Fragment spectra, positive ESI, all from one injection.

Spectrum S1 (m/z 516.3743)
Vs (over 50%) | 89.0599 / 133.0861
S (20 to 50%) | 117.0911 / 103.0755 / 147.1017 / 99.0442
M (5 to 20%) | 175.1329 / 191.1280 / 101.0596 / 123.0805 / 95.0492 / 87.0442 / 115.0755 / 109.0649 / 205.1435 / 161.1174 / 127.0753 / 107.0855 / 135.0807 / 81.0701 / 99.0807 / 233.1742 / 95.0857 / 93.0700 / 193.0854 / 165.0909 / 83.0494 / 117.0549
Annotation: C24H54NO10+; most likely C24H50O10 as [M+NH4]+. No structure assigned. Class: Organooxygen compounds. Retention 408 s.
Annotated peaks: 233.1742 = C12H25O4+ | 205.1435 = C10H21O4+ | 193.0854 = C11H13O3+ | 191.1280 = C9H19O4+ | 175.1329 = C9H19O3+ | 165.0909 = C10H13O2+ | 161.1174 = C8H17O3+ | 147.1017 = C7H15O3+ | 135.0807 = C9H11O+ | 133.0861 = C6H13O3+ | 127.0753 = C7H11O2+ | 123.0805 = C8H11O+ | 117.0911 = C6H13O2+ | 117.0549 = C5H9O3+ | 115.0755 = C6H11O2+ | 109.0649 = C7H9O+ | 107.0855 = C8H11+ | 103.0755 = C5H11O2+ | 101.0596 = C5H9O2+ | 99.0807 = C6H11O+ | 99.0442 = C5H7O2+ | 95.0857 = C7H11+ | 95.0492 = C6H7O+ | 93.0700 = C7H9+ | 89.0599 = C4H9O2+ | 87.0442 = C4H7O2+ | 83.0494 = C5H7O+ | 81.0701 = C6H9+

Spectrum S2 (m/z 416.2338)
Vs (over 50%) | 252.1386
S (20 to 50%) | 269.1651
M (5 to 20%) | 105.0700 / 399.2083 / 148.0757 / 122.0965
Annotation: C26H30N3O2+; most likely C26H29N3O2 as [M+H]+. No structure assigned. Class: Benzene and substituted derivatives. Retention 409 s.
Annotated peaks: 399.2083 = C26H27N2O2+ | 269.1651 = C17H21N2O+ | 252.1386 = C17H18NO+ | 148.0757 = C9H10NO+ | 122.0965 = C8H12N+ | 105.0700 = C8H9+
Chance of each structure for C26H29N3O2 [M+H]+: 46% Molleurea A, O=C(NCCc1ccccc1)NCCc1ccccc1C(=O)NCCc1ccccc1 | 3% NCCc1ccccc1C(=O)NCCc1ccccc1C(=O)NCCc1ccccc1 (in silico) | 3% NCc1ccccc1CC(=O)NCCc1ccccc1C(=O)NCCc1ccccc1 (in silico) | 48% something else

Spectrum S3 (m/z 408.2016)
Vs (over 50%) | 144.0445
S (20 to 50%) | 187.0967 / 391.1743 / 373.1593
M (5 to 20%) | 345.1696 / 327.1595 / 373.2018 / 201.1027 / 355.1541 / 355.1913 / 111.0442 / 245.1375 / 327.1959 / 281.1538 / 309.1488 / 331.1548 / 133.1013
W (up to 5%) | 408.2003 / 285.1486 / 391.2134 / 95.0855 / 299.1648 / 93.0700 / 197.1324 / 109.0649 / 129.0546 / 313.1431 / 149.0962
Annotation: The ion is C21H30NO7+. Retention 409 s.
Annotated peaks: 408.2003 = precursor | 391.1743 = C21H27O7+ | 355.1541 = C21H23O5+ | 345.1696 = C20H25O5+ | 331.1548 = C19H23O5+ | 327.1595 = C20H23O4+ | 313.1431 = C19H21O4+ | 309.1488 = C20H21O3+ | 299.1648 = C19H23O3+ | 285.1486 = C18H21O3+ | 281.1538 = C19H21O2+ | 197.1324 = C15H17+ | 187.0967 = C9H15O4+ | 149.0962 = C10H13O+ | 133.1013 = C10H13+ | 129.0546 = C6H9O3+ | 111.0442 = C6H7O2+ | 109.0649 = C7H9O+ | 95.0855 = C7H11+ | 93.0700 = C7H9+

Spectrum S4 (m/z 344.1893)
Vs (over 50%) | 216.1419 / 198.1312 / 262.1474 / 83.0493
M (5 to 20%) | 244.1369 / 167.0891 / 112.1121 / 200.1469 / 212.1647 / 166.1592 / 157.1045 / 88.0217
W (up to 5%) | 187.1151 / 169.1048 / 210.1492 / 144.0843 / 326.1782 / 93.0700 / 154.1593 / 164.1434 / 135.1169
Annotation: C17H30NO4S+; most likely C17H29NO4S as [M+H]+. No structure assigned. Retention 410 s.
Annotated peaks: 326.1782 = C17H28NO3S+ | 262.1474 = C12H24NO3S+ | 244.1369 = C12H22NO2S+ | 216.1419 = C11H22NOS+ | 212.1647 = C12H22NO2+ | 210.1492 = C12H20NO2+ | 200.1469 = C11H22NS+ | 198.1312 = C11H20NS+ | 187.1151 = C10H19OS+ | 169.1048 = C10H17S+ | 167.0891 = C10H15S+ | 166.1592 = C11H20N+ | 157.1045 = C9H17S+ | 144.0843 = C7H14NS+ | 112.1121 = C7H14N+ | 88.0217 = C3H6NS+ | 83.0493 = C5H7O+

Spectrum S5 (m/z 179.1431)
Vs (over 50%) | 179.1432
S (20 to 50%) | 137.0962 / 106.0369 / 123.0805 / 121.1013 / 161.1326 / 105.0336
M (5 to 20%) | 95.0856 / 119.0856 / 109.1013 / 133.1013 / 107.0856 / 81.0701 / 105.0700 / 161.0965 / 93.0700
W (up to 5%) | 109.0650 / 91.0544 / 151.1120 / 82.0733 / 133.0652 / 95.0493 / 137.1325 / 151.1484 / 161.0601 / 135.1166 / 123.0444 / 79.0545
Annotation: The ion is C12H19O+. Retention 413 s.
Annotated peaks: 179.1432 = precursor | 161.1326 = C12H17+ | 151.1484 = C11H19+ | 151.1120 = C10H15O+ | 137.1325 = C10H17+ | 137.0962 = C9H13O+ | 135.1166 = C10H15+ | 133.1013 = C10H13+ | 123.0805 = C8H11O+ | 121.1013 = C9H13+ | 119.0856 = C9H11+ | 109.1013 = C8H13+ | 109.0650 = C7H9O+ | 107.0856 = C8H11+ | 105.0700 = C8H9+ | 95.0856 = C7H11+ | 95.0493 = C6H7O+ | 93.0700 = C7H9+ | 91.0544 = C7H7+ | 81.0701 = C6H9+ | 79.0545 = C6H7+

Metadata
Source given for the study: environmental samples
Mass spectrometer: Q Exactive
Study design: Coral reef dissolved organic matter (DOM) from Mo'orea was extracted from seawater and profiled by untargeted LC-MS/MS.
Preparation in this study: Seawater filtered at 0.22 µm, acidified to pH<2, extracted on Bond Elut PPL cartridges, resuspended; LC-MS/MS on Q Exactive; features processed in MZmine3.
Setting: coral reef, Mo'orea
Material: seawater DOM (PPL extract)
Method: Q Exactive LC-MS/MS, PPL extract
Data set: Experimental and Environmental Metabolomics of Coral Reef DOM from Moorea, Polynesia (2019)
